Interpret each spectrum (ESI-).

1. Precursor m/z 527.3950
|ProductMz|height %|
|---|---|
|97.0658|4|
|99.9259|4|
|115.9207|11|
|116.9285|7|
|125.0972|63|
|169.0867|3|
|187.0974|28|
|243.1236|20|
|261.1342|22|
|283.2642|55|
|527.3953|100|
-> Peaks explained: 283.2642 C18H35O2-, 187.0974 C9H15O4-, 125.0972 C8H13O-. Composition C30H55O7-; not identified further. Likely class: Glycerolipids. (p = 1.00).

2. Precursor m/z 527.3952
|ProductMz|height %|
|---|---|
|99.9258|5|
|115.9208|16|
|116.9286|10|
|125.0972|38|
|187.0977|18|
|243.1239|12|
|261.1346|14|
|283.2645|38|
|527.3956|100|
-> Peaks explained: 283.2645 C18H35O2-, 261.1346 C12H21O6-, 187.0977 C9H15O4-, 125.0972 C8H13O-. Composition C30H55O7-; not identified further. Likely class: Glycerolipids. (p = 1.00).

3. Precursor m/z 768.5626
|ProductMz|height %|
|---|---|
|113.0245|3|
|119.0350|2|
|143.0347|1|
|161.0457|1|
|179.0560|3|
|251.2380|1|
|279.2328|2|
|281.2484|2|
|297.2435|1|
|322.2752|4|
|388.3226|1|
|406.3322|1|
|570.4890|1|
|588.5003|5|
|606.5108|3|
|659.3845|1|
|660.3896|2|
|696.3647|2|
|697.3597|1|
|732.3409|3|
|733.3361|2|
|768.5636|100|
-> Main product ions: 588.5003 C37H66NO4-, 322.2752 C20H36NO2-, 179.0560 C6H11O6-, 113.0245 C5H5O3-. Ion C43H78NO10-, likely [M-H]- of C43H79NO10; structure open. (p = 0.98).

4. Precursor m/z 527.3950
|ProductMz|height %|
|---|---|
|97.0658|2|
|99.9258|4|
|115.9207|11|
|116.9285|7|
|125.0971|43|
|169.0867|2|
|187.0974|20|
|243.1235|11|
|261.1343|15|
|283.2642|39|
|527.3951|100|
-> Assigned ions: 283.2642 C18H35O2-, 261.1343 C12H21O6-, 187.0974 C9H15O4-, 125.0971 C8H13O-. Composition C30H55O7-; not identified further. Likely class: Glycerolipids. (p = 1.00).

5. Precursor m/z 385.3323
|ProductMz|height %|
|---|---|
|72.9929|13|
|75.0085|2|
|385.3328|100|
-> Fragments: 75.0085 C2H3O3-, 72.9929 C2HO3-. Ion C23H45O4-, likely [M-H]- of C23H46O4; structure open. Likely class: Fatty Acyls. (p = 0.99).
Ranked candidates for C23H46O4 [M-H]-: 0.14 CCCCCCCCCCCCCCCCCCCCC(O)C(O)C(=O)O (in silico); 0.05 CC(C)CCCC(C)CCCC(C)CCCC(C)CCC(O)C(O)C(=O)O (in silico); 0.81 other

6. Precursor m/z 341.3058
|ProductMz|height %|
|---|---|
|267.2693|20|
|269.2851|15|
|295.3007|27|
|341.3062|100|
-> Fragment formulas: 295.3007 C20H39O-, 269.2851 C18H37O-, 267.2693 C18H35O-. Composition C21H41O3-; not identified further. (p = 1.00).

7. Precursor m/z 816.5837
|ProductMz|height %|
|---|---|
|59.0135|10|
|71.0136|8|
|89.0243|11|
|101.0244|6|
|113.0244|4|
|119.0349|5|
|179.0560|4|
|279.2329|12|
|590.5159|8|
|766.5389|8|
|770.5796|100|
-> Peaks explained: 770.5796 C43H80NO10-, 279.2329 C18H31O2-. Composition C44H82NO12-; not identified further. (p = 0.94).

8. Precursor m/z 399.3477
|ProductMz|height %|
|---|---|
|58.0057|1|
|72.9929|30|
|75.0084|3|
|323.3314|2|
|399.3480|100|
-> Fragments: 323.3314 C22H43O-, 75.0084 C2H3O3-, 72.9929 C2HO3-. Composition C24H47O4-; not identified further. Likely class: Fatty Acyls. (p = 1.00).

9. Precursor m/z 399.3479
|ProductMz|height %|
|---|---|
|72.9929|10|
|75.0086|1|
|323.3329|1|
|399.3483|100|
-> Main product ions: 323.3329 C22H43O-, 75.0086 C2H3O3-, 72.9929 C2HO3-. Composition C24H47O4-; not identified further. Likely class: Fatty Acyls. (p = 1.00).

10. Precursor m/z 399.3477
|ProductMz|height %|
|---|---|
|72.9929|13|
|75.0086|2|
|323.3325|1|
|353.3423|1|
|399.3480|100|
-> Main product ions: 353.3423 C23H45O2-, 75.0086 C2H3O3-, 72.9929 C2HO3-. Composition C24H47O4-; not identified further. Likely class: Fatty Acyls. (p = 1.00).

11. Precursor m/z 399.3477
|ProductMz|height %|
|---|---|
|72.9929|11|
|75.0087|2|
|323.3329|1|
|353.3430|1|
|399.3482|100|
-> Peaks explained: 353.3430 C23H45O2-, 323.3329 C22H43O-, 75.0087 C2H3O3-, 72.9929 C2HO3-. Composition C24H47O4-; not identified further. Likely class: Fatty Acyls. (p = 1.00).

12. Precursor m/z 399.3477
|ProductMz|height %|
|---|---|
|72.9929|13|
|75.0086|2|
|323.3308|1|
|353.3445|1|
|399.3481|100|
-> Fragments: 75.0086 C2H3O3-, 72.9929 C2HO3-. Composition C24H47O4-; not identified further. Likely class: Fatty Acyls. (p = 1.00).

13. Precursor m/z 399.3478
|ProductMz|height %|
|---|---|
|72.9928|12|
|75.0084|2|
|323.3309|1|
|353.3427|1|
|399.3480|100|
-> Fragments: 75.0084 C2H3O3-, 72.9928 C2HO3-. Composition C24H47O4-; not identified further. Likely class: Fatty Acyls. (p = 1.00).

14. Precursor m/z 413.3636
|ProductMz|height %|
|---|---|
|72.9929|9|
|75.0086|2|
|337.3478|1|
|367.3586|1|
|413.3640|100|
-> Fragment formulas: 367.3586 C24H47O2-, 337.3478 C23H45O-, 75.0086 C2H3O3-, 72.9929 C2HO3-. Composition C25H49O4-; not identified further. (p = 0.98).

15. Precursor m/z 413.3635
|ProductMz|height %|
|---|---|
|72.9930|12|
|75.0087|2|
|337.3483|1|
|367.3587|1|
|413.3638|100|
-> Fragment formulas: 337.3483 C23H45O-, 75.0087 C2H3O3-, 72.9930 C2HO3-. Composition C25H49O4-; not identified further. (p = 0.98).

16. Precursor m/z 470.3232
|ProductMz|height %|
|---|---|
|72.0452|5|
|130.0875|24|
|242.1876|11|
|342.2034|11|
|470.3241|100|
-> Assigned ions: 342.2034 C16H28N3O5-, 242.1876 C12H24N3O2-, 130.0875 C6H12NO2-, 72.0452 C3H6NO-. Ion C24H44N3O6-, likely [M-H]- of C24H45N3O6; structure open. (p = 0.97).

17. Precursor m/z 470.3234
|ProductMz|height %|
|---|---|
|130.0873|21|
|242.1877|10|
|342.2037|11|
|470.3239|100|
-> Peaks explained: 342.2037 C16H28N3O5-, 130.0873 C6H12NO2-. Ion C24H44N3O6-, likely [M-H]- of C24H45N3O6; structure open. (p = 0.97).

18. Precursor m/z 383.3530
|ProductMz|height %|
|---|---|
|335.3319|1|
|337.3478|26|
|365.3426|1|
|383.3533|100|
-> Composition C24H47O3-; not identified further. Likely class: Fatty Acyls. (p = 1.00).

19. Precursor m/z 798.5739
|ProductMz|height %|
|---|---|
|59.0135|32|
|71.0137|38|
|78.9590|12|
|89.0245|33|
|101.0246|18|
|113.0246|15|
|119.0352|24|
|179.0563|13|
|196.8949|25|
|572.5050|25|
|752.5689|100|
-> Peaks explained: 752.5689 C43H78NO9-, 71.0137 C3H3O2-. Composition C44H80NO11-; not identified further. (p = 1.00).

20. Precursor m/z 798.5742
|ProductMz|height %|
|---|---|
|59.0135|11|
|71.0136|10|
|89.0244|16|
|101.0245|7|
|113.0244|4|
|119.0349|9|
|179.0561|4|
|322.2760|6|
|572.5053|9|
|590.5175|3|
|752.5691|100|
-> Main product ions: 752.5691 C43H78NO9-, 89.0244 C3H5O3-, 59.0135 C2H3O2-. Composition C44H80NO11-; not identified further. (p = 1.00).

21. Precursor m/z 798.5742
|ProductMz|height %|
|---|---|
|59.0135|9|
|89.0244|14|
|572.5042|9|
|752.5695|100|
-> Fragment formulas: 752.5695 C43H78NO9-, 89.0244 C3H5O3-, 59.0135 C2H3O2-. Composition C44H80NO11-; not identified further. (p = 0.91).

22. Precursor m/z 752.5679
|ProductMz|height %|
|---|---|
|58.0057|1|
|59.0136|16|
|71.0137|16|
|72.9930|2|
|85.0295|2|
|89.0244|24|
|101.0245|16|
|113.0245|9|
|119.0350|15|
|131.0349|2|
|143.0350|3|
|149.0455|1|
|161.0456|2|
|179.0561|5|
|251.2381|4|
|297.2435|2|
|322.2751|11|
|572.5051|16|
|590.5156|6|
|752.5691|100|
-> Main product ions: 89.0244 C3H5O3-, 71.0137 C3H3O2-, 59.0136 C2H3O2-. Composition C43H78NO9-; not identified further. (p = 1.00).

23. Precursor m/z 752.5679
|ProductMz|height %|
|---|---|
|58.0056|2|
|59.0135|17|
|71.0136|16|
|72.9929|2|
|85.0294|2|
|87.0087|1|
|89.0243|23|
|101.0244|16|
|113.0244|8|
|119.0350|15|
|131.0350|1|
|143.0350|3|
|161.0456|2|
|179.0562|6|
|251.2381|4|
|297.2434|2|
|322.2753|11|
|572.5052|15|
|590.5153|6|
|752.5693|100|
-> Assigned ions: 572.5052 C37H66NO3-, 119.0350 C4H7O4-, 101.0244 C4H5O3-, 89.0243 C3H5O3-, 71.0136 C3H3O2-, 59.0135 C2H3O2-. Composition C43H78NO9-; not identified further. (p = 1.00).

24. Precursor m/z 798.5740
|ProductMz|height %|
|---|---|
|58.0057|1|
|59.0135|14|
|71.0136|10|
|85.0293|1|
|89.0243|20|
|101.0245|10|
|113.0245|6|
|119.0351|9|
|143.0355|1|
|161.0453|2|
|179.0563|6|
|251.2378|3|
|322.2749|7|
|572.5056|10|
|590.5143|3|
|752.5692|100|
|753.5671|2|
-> Main product ions: 752.5692 C43H78NO9-, 572.5056 C37H66NO3-, 101.0245 C4H5O3-, 89.0243 C3H5O3-, 71.0136 C3H3O2-, 59.0135 C2H3O2-. Composition C44H80NO11-; not identified further. (p = 1.00).

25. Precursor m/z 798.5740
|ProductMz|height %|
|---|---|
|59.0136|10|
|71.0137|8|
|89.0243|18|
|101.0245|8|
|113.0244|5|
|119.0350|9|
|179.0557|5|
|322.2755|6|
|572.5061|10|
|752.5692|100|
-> Peaks explained: 752.5692 C43H78NO9-, 89.0243 C3H5O3-. Composition C44H80NO11-; not identified further. (p = 1.00).
